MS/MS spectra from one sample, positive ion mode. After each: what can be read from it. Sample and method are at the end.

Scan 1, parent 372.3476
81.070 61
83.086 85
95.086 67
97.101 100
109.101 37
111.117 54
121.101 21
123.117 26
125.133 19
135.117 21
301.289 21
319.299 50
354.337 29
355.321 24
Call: Ion formula C22H46NO3+; adduct and structure open. Observed at 12.4 min.
Annotated peaks: 81.070 C6H9+; 83.086 C6H11+; 95.086 C7H11+; 97.101 C7H13+; 109.101 C8H13+; 111.117 C8H15+; 121.101 C9H13+; 123.117 C9H15+; 125.133 C9H17+; 135.117 C10H15+; 301.289 C22H37+ (H9NO3 lost); 319.299 C22H39O+ (2 H2O + NH3 lost); 354.337 C22H44NO2+ (H2O lost); 355.321 C22H43O3+ (NH3 lost)

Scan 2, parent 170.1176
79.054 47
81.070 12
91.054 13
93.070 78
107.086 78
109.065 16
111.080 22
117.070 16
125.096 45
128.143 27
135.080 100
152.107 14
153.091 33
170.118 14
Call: Ion formula C9H16NO2+; adduct and structure open. Observed at 12.6 min.
Annotated peaks: 79.054 C6H7+ (C3H9NO2 lost); 81.070 C6H9+ (C3H7NO2 lost); 91.054 C7H7+ (C2H9NO2 lost); 93.070 C7H9+ (C2H7NO2 lost); 107.086 C8H11+ (CH5NO2 lost); 109.065 C7H9O+ (C2H7NO lost); 111.080 C7H11O+ (C2H5NO lost); 117.070 C9H9+ (2 H2O + NH3 lost); 125.096 C8H13O+ (CH3NO lost); 135.080 C9H11O+ (H2O + NH3 lost); 152.107 C9H14NO+ (H2O lost); 153.091 C9H13O2+ (NH3 lost); 170.118 C9H16NO2+ (precursor)

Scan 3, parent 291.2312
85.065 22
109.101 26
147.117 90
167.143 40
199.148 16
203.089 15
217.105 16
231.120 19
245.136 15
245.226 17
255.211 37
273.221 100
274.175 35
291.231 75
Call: Ion formula C19H31O2+; adduct and structure open. Observed at 12.5 min.
Annotated peaks: 85.065 C5H9O+; 109.101 C8H13+; 147.117 C11H15+; 167.143 C11H19O+; 245.226 C18H29+ (CH2O2 lost); 255.211 C19H27+ (2 H2O lost); 273.221 C19H29O+ (H2O lost); 291.231 C19H31O2+ (precursor)

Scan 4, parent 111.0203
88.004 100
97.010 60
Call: Unassigned. Observed at 11.9 min.

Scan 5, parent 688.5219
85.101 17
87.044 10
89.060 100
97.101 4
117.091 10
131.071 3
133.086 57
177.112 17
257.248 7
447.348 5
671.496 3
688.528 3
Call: Level 3: related to the [M+NH4]+ ion of Polidocanol, CCCCCCCCCCCCOCCOCCOCCOCCOCCOCCOCCOCCOCCO, with +C4H8O2 (+88.0524 Da). So [M+NH4]+ of C34H70O12. The formula is firmer than the structure. Observed at 12.5 min.
Annotated peaks: 85.101 C6H13+; 87.044 C4H7O2+; 89.060 C4H9O2+; 97.101 C7H13+; 117.091 C6H13O2+; 131.071 C6H11O3+; 133.086 C6H13O3+; 177.112 C8H17O4+; 257.248 C16H33O2+; 671.496 C34H71O12+ (NH3 lost); 688.528 C34H74NO12+ (precursor)

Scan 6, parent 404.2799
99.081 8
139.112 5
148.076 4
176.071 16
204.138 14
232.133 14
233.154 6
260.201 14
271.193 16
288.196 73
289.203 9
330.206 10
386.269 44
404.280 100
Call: Likely formula C24H37NO4 ([M+H]+, ion C24H38NO4+). Observed at 12.1 min.
Annotated peaks: 99.081 C6H11O+; 139.112 C9H15O+; 148.076 C9H10NO+; 176.071 C10H10NO2+; 204.138 C13H18NO+; 232.133 C14H18NO2+; 233.154 C15H21O2+; 260.201 C17H26NO+; 271.193 C18H25NO+•; 288.196 C18H26NO2+; 289.203 C18H27NO2+•; 330.206 C20H28NO3+ (C4H10O lost); 386.269 C24H36NO3+ (H2O lost); 404.280 C24H38NO4+ (precursor)

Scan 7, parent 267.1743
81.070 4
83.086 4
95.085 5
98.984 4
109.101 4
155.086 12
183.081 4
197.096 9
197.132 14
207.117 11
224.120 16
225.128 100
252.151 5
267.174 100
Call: Ion formula C19H23O+; adduct and structure open. Observed at 12.5 min.
Annotated peaks: 81.070 C6H9+; 95.085 C7H11+; 155.086 C12H11+; 183.081 C13H11O+ (C6H12 lost); 197.096 C14H13O+ (C5H10 lost); 197.132 C15H17+ (C4H6O lost); 207.117 C16H15+ (C3H8O lost); 224.120 C16H16O+•; 225.128 C16H17O+ (C3H6 lost); 267.174 C19H23O+ (precursor)

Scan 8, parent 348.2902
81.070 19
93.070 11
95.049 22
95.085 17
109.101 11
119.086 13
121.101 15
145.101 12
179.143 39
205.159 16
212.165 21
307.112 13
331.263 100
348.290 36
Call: Ion formula C22H38NO2+; adduct and structure open. Observed at 12.0 min.
Annotated peaks: 81.070 C6H9+; 93.070 C7H9+; 95.049 C6H7O+; 95.085 C7H11+; 109.101 C8H13+; 119.086 C9H11+; 121.101 C9H13+; 145.101 C11H13+; 179.143 C12H19O+; 205.159 C14H21O+; 212.165 C12H22NO2+; 331.263 C22H35O2+ (NH3 lost); 348.290 C22H38NO2+ (precursor)

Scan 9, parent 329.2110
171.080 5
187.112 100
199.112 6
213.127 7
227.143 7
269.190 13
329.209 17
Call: Ion formula C21H29O3+; adduct and structure open. Likely class: Prenol lipids. Observed at 12.4 min.
Annotated peaks: 171.080 C12H11O+; 187.112 C13H15O+; 199.112 C14H15O+; 213.127 C15H17O+; 227.143 C16H19O+; 269.190 C19H25O+ (C2H4O2 lost); 329.209 C21H29O3+ (precursor)

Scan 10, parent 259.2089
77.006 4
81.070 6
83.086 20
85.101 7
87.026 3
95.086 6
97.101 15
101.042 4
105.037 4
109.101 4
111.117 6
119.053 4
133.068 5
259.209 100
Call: Likely formula C15H30OS ([M+H]+, ion C15H31OS+). Observed at 12.1 min.
Annotated peaks: 77.006 C2H5OS+; 81.070 C6H9+; 83.086 C6H11+; 85.101 C6H13+; 87.026 C4H7S+; 95.086 C7H11+; 97.101 C7H13+; 101.042 C5H9S+; 105.037 C4H9OS+; 109.101 C8H13+; 111.117 C8H15+; 119.053 C5H11OS+; 133.068 C6H13OS+; 259.209 C15H31OS+ (precursor)

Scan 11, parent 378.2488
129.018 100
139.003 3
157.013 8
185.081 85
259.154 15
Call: [M+NH4]+ of Tributyl citrate (C18H32O7); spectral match. C(C)CCOC(=O)CC(O)(CC(=O)OCCCC)C(=O)OCCCC. Observed at 11.8 min.
Annotated peaks: 129.018 C5H5O4+; 157.013 C6H5O5+; 185.081 C9H13O4+; 259.154 C13H23O5+

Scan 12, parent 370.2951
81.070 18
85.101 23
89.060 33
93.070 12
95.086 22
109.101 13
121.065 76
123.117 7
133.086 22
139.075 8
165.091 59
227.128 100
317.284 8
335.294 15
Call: Likely formula C21H36O4 ([M+NH4]+, ion C21H40NO4+). Observed at 12.3 min.
Annotated peaks: 81.070 C6H9+; 85.101 C6H13+; 93.070 C7H9+; 95.086 C7H11+; 109.101 C8H13+; 121.065 C8H9O+; 123.117 C9H15+; 139.075 C8H11O2+; 165.091 C10H13O2+; 227.128 C12H19O4+
Candidates for C21H36O4 [M+NH4]+, with the chance of each: CCCCCCC(C)(C)c1ccc(OCCOCCOCCO)cc1 (0.29); something else (0.71)

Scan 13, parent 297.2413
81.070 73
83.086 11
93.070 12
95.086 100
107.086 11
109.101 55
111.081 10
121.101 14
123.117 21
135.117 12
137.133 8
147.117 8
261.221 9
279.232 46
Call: Ion formula C18H33O3+; adduct and structure open. Observed at 12.1 min.
Annotated peaks: 81.070 C6H9+; 83.086 C6H11+; 93.070 C7H9+; 95.086 C7H11+; 107.086 C8H11+; 109.101 C8H13+; 111.081 C7H11O+; 121.101 C9H13+; 123.117 C9H15+; 135.117 C10H15+; 137.133 C10H17+; 147.117 C11H15+; 261.221 C18H29O+ (2 H2O lost); 279.232 C18H31O2+ (H2O lost)

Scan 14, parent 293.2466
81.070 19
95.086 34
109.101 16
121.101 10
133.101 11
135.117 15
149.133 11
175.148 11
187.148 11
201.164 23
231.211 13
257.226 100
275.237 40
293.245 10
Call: Ion formula C19H33O2+; adduct and structure open. Observed at 12.6 min.
Annotated peaks: 81.070 C6H9+; 95.086 C7H11+; 109.101 C8H13+; 121.101 C9H13+; 133.101 C10H13+; 135.117 C10H15+; 149.133 C11H17+; 175.148 C13H19+; 231.211 C17H27+ (C2H6O2 lost); 257.226 C19H29+ (2 H2O lost); 275.237 C19H31O+ (H2O lost); 293.245 C19H33O2+ (precursor)

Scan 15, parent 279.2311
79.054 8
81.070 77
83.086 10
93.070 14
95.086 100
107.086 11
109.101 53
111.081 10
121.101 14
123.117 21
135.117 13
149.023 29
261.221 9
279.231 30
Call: Ion formula C18H31O2+; adduct and structure open. Observed at 12.2 min.
Annotated peaks: 79.054 C6H7+; 81.070 C6H9+; 83.086 C6H11+; 93.070 C7H9+; 95.086 C7H11+; 107.086 C8H11+; 109.101 C8H13+; 111.081 C7H11O+; 121.101 C9H13+; 123.117 C9H15+; 135.117 C10H15+; 261.221 C18H29O+ (H2O lost); 279.231 C18H31O2+ (precursor)

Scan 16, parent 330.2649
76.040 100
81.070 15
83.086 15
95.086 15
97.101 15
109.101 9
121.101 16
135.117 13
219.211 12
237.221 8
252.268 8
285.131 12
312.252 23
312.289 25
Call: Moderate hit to 3-hydroxyhexadecanoyl glycine, CCCCCCCCCCCCCC(O)CC(=O)NCC(=O)O; C18H35NO4 as [M+H]+. The formula is firmer than the structure. The spectrum does not place double bonds or branches. Observed at 12.2 min.
Annotated peaks: 76.040 C2H6NO2+; 81.070 C6H9+; 83.086 C6H11+; 95.086 C7H11+; 97.101 C7H13+; 109.101 C8H13+; 121.101 C9H13+; 135.117 C10H15+; 219.211 C16H27+; 237.221 C16H29O+ (C2H7NO3 lost); 312.252 C18H34NO3+ (H2O lost)

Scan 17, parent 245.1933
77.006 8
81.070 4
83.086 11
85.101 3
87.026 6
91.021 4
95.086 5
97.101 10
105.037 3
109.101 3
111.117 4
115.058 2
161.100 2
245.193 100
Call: Likely formula C14H28OS ([M+H]+, ion C14H29OS+). Observed at 12.0 min.
Annotated peaks: 77.006 C2H5OS+; 81.070 C6H9+; 83.086 C6H11+; 85.101 C6H13+; 87.026 C4H7S+; 91.021 C3H7OS+; 95.086 C7H11+; 97.101 C7H13+; 105.037 C4H9OS+; 109.101 C8H13+; 111.117 C8H15+; 115.058 C6H11S+; 161.100 C8H17OS+ (C6H12 lost); 245.193 C14H29OS+ (precursor)

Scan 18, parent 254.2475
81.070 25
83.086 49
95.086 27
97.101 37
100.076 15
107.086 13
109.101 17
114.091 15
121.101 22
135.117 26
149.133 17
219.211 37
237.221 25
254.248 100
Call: Ion formula C16H32NO+; adduct and structure open. Observed at 12.5 min.
Annotated peaks: 81.070 C6H9+; 83.086 C6H11+; 95.086 C7H11+; 97.101 C7H13+; 100.076 C5H10NO+; 107.086 C8H11+; 109.101 C8H13+; 114.091 C6H12NO+; 121.101 C9H13+; 135.117 C10H15+; 219.211 C16H27+ (H2O + NH3 lost); 237.221 C16H29O+ (NH3 lost); 254.248 C16H32NO+ (precursor)

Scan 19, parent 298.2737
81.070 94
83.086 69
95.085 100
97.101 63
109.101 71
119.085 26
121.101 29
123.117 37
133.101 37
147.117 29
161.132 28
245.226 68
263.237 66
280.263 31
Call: Ion formula C18H36NO2+; adduct and structure open. Observed at 12.3 min.
Annotated peaks: 81.070 C6H9+; 83.086 C6H11+; 95.085 C7H11+; 97.101 C7H13+; 109.101 C8H13+; 119.085 C9H11+; 121.101 C9H13+; 123.117 C9H15+; 133.101 C10H13+; 147.117 C11H15+; 161.132 C12H17+; 245.226 C18H29+ (2 H2O + NH3 lost); 263.237 C18H31O+ (H2O + NH3 lost); 280.263 C18H34NO+ (H2O lost)

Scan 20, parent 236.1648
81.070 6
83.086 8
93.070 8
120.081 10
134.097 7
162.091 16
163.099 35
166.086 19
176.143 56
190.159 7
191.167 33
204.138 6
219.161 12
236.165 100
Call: Likely formula C14H21NO2 ([M+H]+, ion C14H22NO2+). Observed at 12.0 min.
Annotated peaks: 81.070 C6H9+; 83.086 C6H11+; 93.070 C7H9+; 120.081 C8H10N+; 134.097 C9H12N+; 162.091 C10H12NO+ (C4H10O lost); 163.099 C10H13NO+•; 166.086 C9H12NO2+ (C5H10 lost); 176.143 C12H18N+ (C2H4O2 lost); 190.159 C13H20N+ (CH2O2 lost); 191.167 C13H21N+•; 204.138 C13H18NO+ (CH4O lost); 219.161 C14H21NO+•; 236.165 C14H22NO2+ (precursor)

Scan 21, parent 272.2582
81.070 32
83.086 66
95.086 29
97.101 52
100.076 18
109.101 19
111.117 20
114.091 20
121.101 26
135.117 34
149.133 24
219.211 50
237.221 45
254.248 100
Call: Level 3: related to the [M+H]+ ion of 16-hydroxypalmitic acid, O=C(O)CCCCCCCCCCCCCCCO, with +HN -O (-0.9840 Da). Ion C16H34NO2+, neutral C16H33NO2. Reads as O replaced by NH (such as acid to amide). The scaffold is a hypothesis. Observed at 12.5 min.
Annotated peaks: 81.070 C6H9+; 83.086 C6H11+; 95.086 C7H11+; 97.101 C7H13+; 100.076 C5H10NO+; 109.101 C8H13+; 111.117 C8H15+; 114.091 C6H12NO+; 121.101 C9H13+; 135.117 C10H15+; 149.133 C11H17+; 219.211 C16H27+ (2 H2O + NH3 lost); 237.221 C16H29O+ (H2O + NH3 lost); 254.248 C16H32NO+ (H2O lost)

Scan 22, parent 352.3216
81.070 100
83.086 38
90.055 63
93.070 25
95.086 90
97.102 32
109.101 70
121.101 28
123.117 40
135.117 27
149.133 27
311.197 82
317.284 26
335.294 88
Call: Ion formula C22H42NO2+; adduct and structure open. Observed at 12.4 min.
Annotated peaks: 81.070 C6H9+; 83.086 C6H11+; 93.070 C7H9+; 95.086 C7H11+; 97.102 C7H13+; 109.101 C8H13+; 121.101 C9H13+; 123.117 C9H15+; 135.117 C10H15+; 149.133 C11H17+; 317.284 C22H37O+ (H2O + NH3 lost); 335.294 C22H39O2+ (NH3 lost)

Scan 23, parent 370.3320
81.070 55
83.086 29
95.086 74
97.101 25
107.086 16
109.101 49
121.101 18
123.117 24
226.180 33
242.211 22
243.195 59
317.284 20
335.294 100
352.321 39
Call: Likely formula C22H43NO3 ([M+H]+, ion C22H44NO3+). Observed at 12.1 min.
Annotated peaks: 81.070 C6H9+; 83.086 C6H11+; 95.086 C7H11+; 97.101 C7H13+; 107.086 C8H11+; 109.101 C8H13+; 121.101 C9H13+; 123.117 C9H15+; 226.180 C13H24NO2+; 242.211 C14H28NO2+; 243.195 C14H27O3+; 317.284 C22H37O+ (2 H2O + NH3 lost); 335.294 C22H39O2+ (H2O + NH3 lost); 352.321 C22H42NO2+ (H2O lost)

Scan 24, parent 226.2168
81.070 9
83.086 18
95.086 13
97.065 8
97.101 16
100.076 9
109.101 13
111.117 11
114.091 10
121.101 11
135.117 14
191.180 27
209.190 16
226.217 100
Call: Best ion formula, uncertain: C14H28NO+. Observed at 12.0 min.
Annotated peaks: 81.070 C6H9+; 83.086 C6H11+; 95.086 C7H11+; 97.065 C6H9O+; 97.101 C7H13+; 100.076 C5H10NO+; 109.101 C8H13+; 111.117 C8H15+; 114.091 C6H12NO+; 121.101 C9H13+; 191.180 C14H23+ (H2O + NH3 lost); 209.190 C14H25O+ (NH3 lost); 226.217 C14H28NO+ (precursor)

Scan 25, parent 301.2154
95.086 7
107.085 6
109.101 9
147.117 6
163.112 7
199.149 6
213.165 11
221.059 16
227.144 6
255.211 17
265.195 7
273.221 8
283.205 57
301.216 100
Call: Ion formula C20H29O2+; adduct and structure open. Observed at 11.9 min.
Annotated peaks: 95.086 C7H11+; 107.085 C8H11+; 109.101 C8H13+; 147.117 C11H15+; 163.112 C11H15O+; 199.149 C15H19+; 213.165 C16H21+ (C4H8O2 lost); 227.144 C16H19O+ (C4H10O lost); 255.211 C19H27+ (CH2O2 lost); 265.195 C20H25+ (2 H2O lost); 273.221 C19H29O+ (CO lost); 283.205 C20H27O+ (H2O lost); 301.216 C20H29O2+ (precursor)

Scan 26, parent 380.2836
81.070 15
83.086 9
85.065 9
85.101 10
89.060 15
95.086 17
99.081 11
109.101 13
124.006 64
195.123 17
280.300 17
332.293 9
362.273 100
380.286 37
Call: Likely formula C19H41NO4S ([M+H]+, ion C19H42NO4S+). Observed at 12.1 min.
Annotated peaks: 81.070 C6H9+; 83.086 C6H11+; 85.065 C5H9O+; 85.101 C6H13+; 95.086 C7H11+; 99.081 C6H11O+; 109.101 C8H13+; 124.006 C2H6NO3S+; 280.300 C19H38N+ (H4O4S lost); 362.273 C19H40NO3S+ (H2O lost); 380.286 C19H42NO4S+ (precursor)
Candidates for C19H41NO4S [M+H]+, with the chance of each: CCCCCCCCCCCCCCCCC(O)C(N)CS(=O)(=O)O (in silico) (0.09); CCCCCCCCCCCCCCCC(O)CC(N)CS(=O)(=O)O (in silico) (0.03); something else (0.88)

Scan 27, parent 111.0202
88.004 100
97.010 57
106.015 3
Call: No confident match or formula. Observed at 12.6 min.

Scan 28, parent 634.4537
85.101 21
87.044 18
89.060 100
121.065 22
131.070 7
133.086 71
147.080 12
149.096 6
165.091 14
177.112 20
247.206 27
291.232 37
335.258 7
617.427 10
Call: [M+NH4]+, C33H60O10, CCCCCCCCCc1ccc(OCCOCCOCCOCCOCCOCCOCCOCCOCCO)cc1, Nonoxynol-9 [level 2]. Observed at 12.1 min.
Annotated peaks: 85.101 C6H13+ (piece *CCCCCC); 87.044 C4H7O2+; 89.060 C4H9O2+ (piece *CCOCCO); 121.065 C8H9O+; 131.070 C6H11O3+; 133.086 C6H13O3+ (piece *CCOCCOCCO); 147.080 C10H11O+; 149.096 C10H13O+; 165.091 C10H13O2+; 177.112 C8H17O4+ (piece *CCOCCOCCOCCO); 247.206 C17H27O+ (piece *CCOc1ccc(CCCCCCCCC)cc1); 291.232 C19H31O2+ (piece *CCOCCOc1ccc(CCCCCCCCC)cc1); 335.258 C21H35O3+ (piece *CCOCCOCCOc1ccc(CCCCCCCCC)cc1); 617.427 C33H61O10+ (NH3 lost)

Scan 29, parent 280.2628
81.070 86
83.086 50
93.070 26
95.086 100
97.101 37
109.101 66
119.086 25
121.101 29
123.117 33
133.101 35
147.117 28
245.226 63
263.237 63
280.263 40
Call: Ion formula C18H34NO+; adduct and structure open. Likely class: Fatty Acyls. Observed at 12.3 min.
Annotated peaks: 81.070 C6H9+; 83.086 C6H11+; 93.070 C7H9+; 95.086 C7H11+; 97.101 C7H13+; 109.101 C8H13+; 119.086 C9H11+; 121.101 C9H13+; 123.117 C9H15+; 133.101 C10H13+; 147.117 C11H15+; 245.226 C18H29+ (H2O + NH3 lost); 263.237 C18H31O+ (NH3 lost); 280.263 C18H34NO+ (precursor)

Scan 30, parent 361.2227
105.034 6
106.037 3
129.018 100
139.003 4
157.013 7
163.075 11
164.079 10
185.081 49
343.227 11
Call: Tributyl citrate, CCCCOC(=O)CC(O)(CC(=O)OCCCC)C(=O)OCCCC or a close isomer (C18H32O7, [M+H]+). Observed at 11.8 min.
Annotated peaks: 105.034 C7H5O+; 129.018 C5H5O4+; 157.013 C6H5O5+; 163.075 C10H11O2+; 185.081 C9H13O4+
Candidates for C18H32O7 [M+H]+, with the chance of each: Tributyl citrate, CCCCOC(=O)CC(O)(CC(=O)OCCCC)C(=O)OCCCC (0.39); dibutyl 2-(1-butylperoxyethenyl)-2-hydroxybutanedioate, C=C(OOCCCC)C(O)(CC(=O)OCCCC)C(=O)OCCCC (0.10); tris(2-methylpropyl) 2-hydroxypropane-1,2,3-tricarboxylate, CC(C)COC(=O)CC(O)(CC(=O)OCC(C)C)C(=O)OCC(C)C (0.07); something else (0.44)
